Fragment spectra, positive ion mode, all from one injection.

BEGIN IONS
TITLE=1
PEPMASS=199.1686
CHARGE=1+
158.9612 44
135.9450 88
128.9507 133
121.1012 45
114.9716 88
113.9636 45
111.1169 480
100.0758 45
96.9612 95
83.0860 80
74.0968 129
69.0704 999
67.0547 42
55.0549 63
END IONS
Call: Likely formula C12H22O2 ([M+H]+, ion C12H23O2+). (p = 0.90). Retention 56 s.
Assigned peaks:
- 121.1012: C9H13+ (loss of C3H10O2)
- 111.1169: C8H15+ (loss of C4H8O2)
- 83.0860: C6H11+
- 69.0704: C5H9+
- 67.0547: C5H7+
- 55.0549: C4H7+

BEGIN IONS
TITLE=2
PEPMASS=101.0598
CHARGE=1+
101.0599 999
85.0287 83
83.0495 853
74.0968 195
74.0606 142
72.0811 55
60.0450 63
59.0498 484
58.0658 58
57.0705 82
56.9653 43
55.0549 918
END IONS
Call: The ion is C5H9O2+. Possibly formed in the source. (p = 1.00). Retention 57 s.
Assigned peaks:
- 101.0599: C5H9O2+ (precursor)
- 85.0287: C4H5O2+ (loss of CH4)
- 83.0495: C5H7O+ (loss of H2O)
- 59.0498: C3H7O+ (loss of C2H2O)
- 57.0705: C4H9+ (loss of CO2)
- 55.0549: C4H7+ (loss of CH2O2)

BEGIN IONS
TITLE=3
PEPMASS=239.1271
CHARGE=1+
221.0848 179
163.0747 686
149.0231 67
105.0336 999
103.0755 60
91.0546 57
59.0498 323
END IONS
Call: Likely formula C13H18O4 ([M+H]+, ion C13H19O4+). (p = 0.98). Retention 59 s.
Chance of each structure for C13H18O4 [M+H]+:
- 0.14 2-[2-(2-methoxyethoxy)ethoxy]-1-phenylethanone, COCCOCCOCC(=O)c1ccccc1
- 0.09 1-(2-hydroxypropoxy)propan-2-yl benzoate, CC(O)COCC(C)OC(=O)c1ccccc1
- 0.77 other
Assigned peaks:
- 163.0747: C10H11O2+ (loss of C3H8O2)
- 105.0336: C7H5O+
- 103.0755: C5H11O2+
- 91.0546: C7H7+
- 59.0498: C3H7O+

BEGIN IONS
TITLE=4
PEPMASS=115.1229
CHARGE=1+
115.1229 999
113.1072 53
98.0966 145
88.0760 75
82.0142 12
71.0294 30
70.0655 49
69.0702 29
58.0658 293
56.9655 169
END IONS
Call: The ion is C6H15N2+. (p = 1.00). Retention 68 s.
Assigned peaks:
- 115.1229: C6H15N2+ (precursor)
- 98.0966: C6H12N+ (loss of NH3)
- 70.0655: C4H8N+ (loss of C2H7N)
- 69.0702: C5H9+ (loss of CH6N2)
- 58.0658: C3H8N+ (loss of C3H7N)

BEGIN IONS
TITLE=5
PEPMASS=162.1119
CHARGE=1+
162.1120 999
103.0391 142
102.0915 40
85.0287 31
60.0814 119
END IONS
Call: The ion is C7H16NO3+. (p = 1.00). Retention 80 s.
Assigned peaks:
- 162.1120: C7H16NO3+ (precursor)
- 103.0391: C4H7O3+ (loss of C3H9N)
- 102.0915: C5H12NO+ (loss of C2H4O2)
- 85.0287: C4H5O2+ (loss of C3H11NO)
- 60.0814: C3H10N+

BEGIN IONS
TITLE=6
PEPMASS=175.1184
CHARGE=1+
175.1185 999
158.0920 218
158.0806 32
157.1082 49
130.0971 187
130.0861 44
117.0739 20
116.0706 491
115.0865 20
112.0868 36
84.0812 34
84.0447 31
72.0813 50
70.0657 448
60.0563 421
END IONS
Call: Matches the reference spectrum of Arginine. Formula C6H14N4O2, ion [M+H]+, structure N=C(N)NCCCC(N)C(=O)O. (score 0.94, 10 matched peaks). Retention 80 s.
Assigned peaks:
- 175.1185: C6H15N4O2+ (precursor)
- 158.0920: C6H12N3O2+ (loss of NH3)
- 157.1082: C6H13N4O+ (loss of H2O)
- 130.0971: C5H12N3O+ (loss of CH3NO)
- 116.0706: C5H10NO2+ from *CCCC(N)C(=O)O
- 115.0865: C5H11N2O+ (loss of CH4N2O)
- 112.0868: C5H10N3+ (loss of CH5NO2)
- 72.0813: C4H10N+
- 70.0657: C4H8N+

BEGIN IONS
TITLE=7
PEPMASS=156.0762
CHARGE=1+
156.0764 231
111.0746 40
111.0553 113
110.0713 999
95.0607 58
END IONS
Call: C6H9N3O2, seen as [M+H]+; assigned to histidine, NC(Cc1c[nH]cn1)C(=O)O. (p = 0.91). Retention 81 s.
Chance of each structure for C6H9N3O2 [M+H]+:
- 0.91 histidine, NC(Cc1c[nH]cn1)C(=O)O
- 0.09 other
Assigned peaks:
- 156.0764: C6H10N3O2+ (precursor)
- 111.0553: C5H7N2O+ (loss of CH3NO)
- 110.0713: C5H8N3+ histidine immonium
- 95.0607: C5H7N2+ (loss of CH3NO2)

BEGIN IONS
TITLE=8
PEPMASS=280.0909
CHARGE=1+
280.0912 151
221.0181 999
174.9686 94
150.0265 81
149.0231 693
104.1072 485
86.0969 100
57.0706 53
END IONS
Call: C8H20NO6P, seen as [M+Na]+; assigned to Glycero-3-phosphocholine, C[N+](C)(C)CCOP(=O)([O-])OCC(O)CO. Class: Glycerophospholipids. (p = 0.91). Retention 83 s.
Chance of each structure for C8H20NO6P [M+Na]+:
- 0.91 Glycero-3-phosphocholine, C[N+](C)(C)CCOP(=O)([O-])OCC(O)CO
- 0.04 beta-glycerylphosphocholine, C[N+](C)(C)CCOP(=O)([O-])OC(CO)CO
- 0.05 other
Assigned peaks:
- 280.0912: C8H20NNaO6P+ (precursor)
- 221.0181: C5H11NaO6P+ from *CCOP(=O)([O-])OCC(O)CO
- 104.1072: C5H14NO+ choline
- 86.0969: C5H12N+
- 57.0706: C4H9+

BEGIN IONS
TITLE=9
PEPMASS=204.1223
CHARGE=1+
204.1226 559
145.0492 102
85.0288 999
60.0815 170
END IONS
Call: [M]+ of Acetylcarnitine (C9H18NO4); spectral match. CC(=O)OC(CC(=O)O)C[N+](C)(C)C In shorthand, CAR 2:0. Retention 84 s.
Assigned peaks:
- 204.1226: C9H18NO4+ (precursor)
- 145.0492: C6H9O4+ from *CC(CC(=O)O)OC(C)=O
- 85.0288: C4H5O2+ acylcarnitine marker
- 60.0815: C3H10N+ protonated trimethylamine

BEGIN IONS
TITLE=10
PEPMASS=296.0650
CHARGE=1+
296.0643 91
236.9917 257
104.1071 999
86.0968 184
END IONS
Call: C8H20NO6P, seen as [M+K]+; assigned to Glycero-3-phosphocholine, C[N+](C)(C)CCOP(=O)([O-])OCC(O)CO. (p = 0.95). Retention 92 s.
Chance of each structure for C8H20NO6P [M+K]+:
- 0.95 Glycero-3-phosphocholine, C[N+](C)(C)CCOP(=O)([O-])OCC(O)CO
- 0.05 other
Assigned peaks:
- 296.0643: C8H20KNO6P+ (precursor)
- 236.9917: C5H11KO6P+ from *CCOP(=O)([O-])OCC(O)CO
- 104.1071: C5H14NO+ choline
- 86.0968: C5H12N+

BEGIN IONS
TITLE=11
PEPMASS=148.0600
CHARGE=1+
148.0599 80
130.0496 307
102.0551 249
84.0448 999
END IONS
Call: Level 2: glutamic acid | C5H9NO4 | [M+H]+ | NC(CCC(=O)O)C(=O)O. Retention 92 s.
Assigned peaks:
- 148.0599: C5H10NO4+ (precursor)
- 130.0496: C5H8NO3+ (loss of H2O)
- 102.0551: C4H8NO2+ (loss of CH2O2)
- 84.0448: C4H6NO+ (loss of CH2O2 + H2O)

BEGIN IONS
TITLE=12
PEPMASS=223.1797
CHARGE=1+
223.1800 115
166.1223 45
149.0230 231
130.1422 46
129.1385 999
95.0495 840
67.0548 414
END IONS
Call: The ion is C13H23N2O+. (p = 0.99). Retention 96 s.
Assigned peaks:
- 223.1800: C13H23N2O+ (precursor)
- 166.1223: C10H16NO+ (loss of C3H7N)
- 129.1385: C7H17N2+ (loss of C6H6O)
- 95.0495: C6H7O+
- 67.0548: C5H7+

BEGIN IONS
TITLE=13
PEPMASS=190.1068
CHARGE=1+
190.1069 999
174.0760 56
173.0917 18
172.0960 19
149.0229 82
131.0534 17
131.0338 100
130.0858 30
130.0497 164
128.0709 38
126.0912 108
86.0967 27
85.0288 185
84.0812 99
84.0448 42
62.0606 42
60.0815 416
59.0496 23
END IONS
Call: The ion is C8H16NO4+. (p = 0.99). Retention 101 s.
Assigned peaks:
- 190.1069: C8H16NO4+ (precursor)
- 174.0760: C7H12NO4+ (loss of CH4)
- 172.0960: C8H14NO3+ (loss of H2O)
- 131.0338: C5H7O4+ (loss of C3H9N)
- 130.0858: C6H12NO2+ (loss of C2H4O2)
- 130.0497: C5H8NO3+ (loss of C3H8O)
- 128.0709: C6H10NO2+ (loss of C2H6O2)
- 126.0912: C7H12NO+ (loss of CH2O2 + H2O)
- 86.0967: C5H12N+
- 85.0288: C4H5O2+
- 84.0812: C5H10N+
- 84.0448: C4H6NO+
- 62.0606: C2H8NO+
- 60.0815: C3H10N+
- 59.0496: C3H7O+

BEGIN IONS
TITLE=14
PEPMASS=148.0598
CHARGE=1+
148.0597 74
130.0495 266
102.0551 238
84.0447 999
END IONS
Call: Putatively glutamic acid (C5H9NO4, [M+H]+): C(CC(=O)O)C(N)C(=O)O. Retention 103 s.
Assigned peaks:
- 148.0597: C5H10NO4+ (precursor)
- 130.0495: C5H8NO3+ (loss of H2O)
- 102.0551: C4H8NO2+ (loss of CH2O2)
- 84.0447: C4H6NO+ (loss of CH2O2 + H2O)

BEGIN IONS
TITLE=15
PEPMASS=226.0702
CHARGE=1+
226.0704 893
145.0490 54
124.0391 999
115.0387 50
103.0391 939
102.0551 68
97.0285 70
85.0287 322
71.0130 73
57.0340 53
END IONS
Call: The ion is C10H12NO5+. (p = 0.99). Retention 103 s.
Chance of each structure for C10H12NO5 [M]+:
- 0.09 O=C(O)CC(O)C[n+]1cccc(C(=O)O)c1 (in silico)
- 0.07 O=C(O)c1ccc[n+](CCC(O)C(=O)O)c1 (in silico)
- 0.84 other
Assigned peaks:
- 226.0704: C10H12NO5+ (precursor)
- 145.0490: C6H9O4+ (loss of C4H3NO)
- 124.0391: C6H6NO2+
- 115.0387: C5H7O3+
- 103.0391: C4H7O3+
- 102.0551: C4H8NO2+
- 97.0285: C5H5O2+
- 85.0287: C4H5O2+
- 71.0130: C3H3O2+
- 57.0340: C3H5O+

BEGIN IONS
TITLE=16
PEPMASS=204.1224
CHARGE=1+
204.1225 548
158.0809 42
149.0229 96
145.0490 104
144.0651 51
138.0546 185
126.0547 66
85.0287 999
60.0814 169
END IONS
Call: C9H18NO4, [M]+: Acetylcarnitine or an isomer (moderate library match). CC(=O)OC(CC(=O)O)C[N+](C)(C)C Shorthand CAR 2:0. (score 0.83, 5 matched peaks). Retention 105 s.
Assigned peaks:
- 204.1225: C9H18NO4+ (precursor)
- 145.0490: C6H9O4+ (loss of C3H9N)
- 85.0287: C4H5O2+
- 60.0814: C3H10N+

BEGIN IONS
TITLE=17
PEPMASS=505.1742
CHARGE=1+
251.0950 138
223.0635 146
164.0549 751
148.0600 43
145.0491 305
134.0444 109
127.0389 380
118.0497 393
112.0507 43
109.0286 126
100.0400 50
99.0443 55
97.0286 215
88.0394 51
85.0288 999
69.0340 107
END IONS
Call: The ion is C18H33O16+. Class: Organooxygen compounds. (p = 1.00). Retention 109 s.
Assigned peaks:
- 145.0491: C6H9O4+
- 127.0389: C6H7O3+
- 109.0286: C6H5O2+
- 99.0443: C5H7O2+
- 97.0286: C5H5O2+
- 85.0288: C4H5O2+
- 69.0340: C4H5O+

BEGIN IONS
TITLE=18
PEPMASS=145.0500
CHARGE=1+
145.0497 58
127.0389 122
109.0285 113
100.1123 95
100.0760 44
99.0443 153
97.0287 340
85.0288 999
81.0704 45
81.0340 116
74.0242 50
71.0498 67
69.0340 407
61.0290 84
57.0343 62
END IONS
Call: The ion is C6H9O4+. (p = 1.00). Retention 111 s.
Assigned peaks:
- 145.0497: C6H9O4+ (precursor)
- 127.0389: C6H7O3+ (loss of H2O)
- 109.0285: C6H5O2+ (loss of 2 H2O)
- 99.0443: C5H7O2+ (loss of CH2O2)
- 97.0287: C5H5O2+ (loss of CH4O2)
- 85.0288: C4H5O2+ (loss of C2H4O2)
- 81.0340: C5H5O+ (loss of CH2O2 + H2O)
- 71.0498: C4H7O+ (loss of C2H2O3)
- 69.0340: C4H5O+ (loss of C2H4O3)
- 61.0290: C2H5O2+ (loss of C4H4O2)
- 57.0343: C3H5O+ (loss of C3H4O3)

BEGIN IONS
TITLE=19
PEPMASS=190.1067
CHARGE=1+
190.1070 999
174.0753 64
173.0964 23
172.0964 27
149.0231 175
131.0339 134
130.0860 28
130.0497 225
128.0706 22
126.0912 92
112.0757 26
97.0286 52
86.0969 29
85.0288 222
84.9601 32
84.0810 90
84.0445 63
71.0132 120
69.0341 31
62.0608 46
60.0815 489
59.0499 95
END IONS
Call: The ion is C8H16NO4+. (p = 0.99). Retention 112 s.
Assigned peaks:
- 190.1070: C8H16NO4+ (precursor)
- 174.0753: C7H12NO4+ (loss of CH4)
- 172.0964: C8H14NO3+ (loss of H2O)
- 131.0339: C5H7O4+ (loss of C3H9N)
- 130.0860: C6H12NO2+ (loss of C2H4O2)
- 130.0497: C5H8NO3+ (loss of C3H8O)
- 128.0706: C6H10NO2+ (loss of C2H6O2)
- 126.0912: C7H12NO+ (loss of CH2O2 + H2O)
- 112.0757: C6H10NO+ (loss of C2H6O3)
- 97.0286: C5H5O2+ (loss of C3H11NO2)
- 86.0969: C5H12N+
- 85.0288: C4H5O2+
- 84.0810: C5H10N+
- 84.0445: C4H6NO+
- 71.0132: C3H3O2+
- 69.0341: C4H5O+
- 62.0608: C2H8NO+
- 60.0815: C3H10N+
- 59.0499: C3H7O+

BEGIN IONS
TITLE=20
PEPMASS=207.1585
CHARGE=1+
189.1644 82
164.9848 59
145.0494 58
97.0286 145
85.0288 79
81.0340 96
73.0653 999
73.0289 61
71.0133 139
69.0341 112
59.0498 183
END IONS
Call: Likely formula C10H22O4 ([M+H]+, ion C10H23O4+). (p = 0.96). Retention 113 s.
Chance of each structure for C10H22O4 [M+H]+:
- 0.17 COCC(C)OCC(C)OCC(C)O
- 0.83 other
Assigned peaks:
- 85.0288: C4H5O2+
- 81.0340: C5H5O+
- 73.0653: C4H9O+
- 73.0289: C3H5O2+
- 71.0133: C3H3O2+
- 69.0341: C4H5O+
- 59.0498: C3H7O+

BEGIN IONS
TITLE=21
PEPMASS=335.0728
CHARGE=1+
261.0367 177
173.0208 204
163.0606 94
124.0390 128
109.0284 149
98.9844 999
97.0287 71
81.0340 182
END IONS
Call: Likely formula C9H19O11P ([M+H]+, ion C9H20O11P+). Class: Glycerophospholipids. (p = 0.98). Retention 117 s.
Chance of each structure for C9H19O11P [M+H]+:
- 0.39 Glycerylphosphoinositol, O=P(O)(OCC(O)CO)OC1C(O)C(O)C(O)C(O)C1O
- 0.04 O=P(O)(OCC(O)CO)OC1OC(CO)C(O)C(O)C1O
- 0.03 O=P(O)(OC(CO)CO)OC1C(O)C(O)C(O)C(O)C1O (in silico)
- 0.54 other
Assigned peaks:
- 261.0367: C6H14O9P+ (loss of C3H6O2)
- 173.0208: C3H10O6P+
- 163.0606: C6H11O5+
- 109.0284: C6H5O2+
- 98.9844: H4O4P+
- 97.0287: C5H5O2+
- 81.0340: C5H5O+

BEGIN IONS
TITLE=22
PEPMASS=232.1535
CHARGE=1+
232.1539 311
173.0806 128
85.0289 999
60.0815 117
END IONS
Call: C11H21NO4, seen as [M+H]+: CAR 4:0. Branching and the place of the chain on the backbone are not determined. Retention 117 s.
Assigned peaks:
- 232.1539: C11H22NO4+ (precursor)
- 173.0806: C8H13O4+ (loss of C3H9N)
- 85.0289: C4H5O2+
- 60.0815: C3H10N+

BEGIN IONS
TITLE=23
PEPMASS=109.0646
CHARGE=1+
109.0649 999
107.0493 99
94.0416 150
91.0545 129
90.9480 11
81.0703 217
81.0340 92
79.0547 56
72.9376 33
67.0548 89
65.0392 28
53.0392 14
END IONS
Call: The ion is C7H9O+. Possibly formed in the source. (p = 1.00). Retention 118 s.
Assigned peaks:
- 109.0649: C7H9O+ (precursor)
- 94.0416: C6H6O+•
- 91.0545: C7H7+ (loss of H2O)
- 81.0703: C6H9+ (loss of CO)
- 81.0340: C5H5O+ (loss of C2H4)
- 79.0547: C6H7+ (loss of CH2O)
- 67.0548: C5H7+ (loss of C2H2O)
- 65.0392: C5H5+ (loss of C2H4O)
- 53.0392: C4H5+ (loss of C3H4O)

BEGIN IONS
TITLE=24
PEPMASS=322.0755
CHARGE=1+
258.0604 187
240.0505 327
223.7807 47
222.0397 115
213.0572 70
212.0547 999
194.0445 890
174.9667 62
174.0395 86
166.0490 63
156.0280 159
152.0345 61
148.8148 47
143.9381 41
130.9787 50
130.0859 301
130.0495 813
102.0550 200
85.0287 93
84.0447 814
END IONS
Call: Likely formula C11H15NO10 ([M+H]+, ion C11H16NO10+). (p = 0.97). Retention 119 s.
Chance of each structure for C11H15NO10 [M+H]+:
- 0.30 O=C(O)CCC(NC(=O)CC(O)(CC(=O)O)C(=O)O)C(=O)O
- 0.23 O=C(O)CCC(NC(=O)C(O)(CC(=O)O)CC(=O)O)C(=O)O
- 0.05 NC(CCC(=O)O)C(=O)OC(CC(=O)O)(CC(=O)O)C(=O)O
- 0.42 other
Assigned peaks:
- 258.0604: C10H12NO7+ (loss of CH2O2 + H2O)
- 240.0505: C10H10NO6+ (loss of CH6O4)
- 222.0397: C10H8NO5+
- 212.0547: C9H10NO5+
- 194.0445: C9H8NO4+
- 174.0395: C6H8NO5+
- 166.0490: C8H8NO3+
- 152.0345: C7H6NO3+
- 130.0859: C6H12NO2+
- 130.0495: C5H8NO3+
- 102.0550: C4H8NO2+
- 85.0287: C4H5O2+
- 84.0447: C4H6NO+

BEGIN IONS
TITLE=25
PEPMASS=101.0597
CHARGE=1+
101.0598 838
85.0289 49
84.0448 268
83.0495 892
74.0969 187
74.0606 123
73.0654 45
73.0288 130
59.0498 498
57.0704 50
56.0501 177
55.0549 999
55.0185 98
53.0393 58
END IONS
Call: The ion is C5H9O2+. Possibly formed in the source. (p = 1.00). Retention 120 s.
Assigned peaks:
- 101.0598: C5H9O2+ (precursor)
- 85.0289: C4H5O2+ (loss of CH4)
- 83.0495: C5H7O+ (loss of H2O)
- 73.0654: C4H9O+ (loss of CO)
- 73.0288: C3H5O2+ (loss of C2H4)
- 59.0498: C3H7O+ (loss of C2H2O)
- 57.0704: C4H9+ (loss of CO2)
- 55.0549: C4H7+ (loss of CH2O2)
- 55.0185: C3H3O+ (loss of C2H6O)
- 53.0393: C4H5+ (loss of CH4O2)

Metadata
Organisms in the study include: Bacteria, Fungi
Instrument: Q Exactive Plus
Setting: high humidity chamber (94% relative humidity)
Material: building material coupon swab
Project: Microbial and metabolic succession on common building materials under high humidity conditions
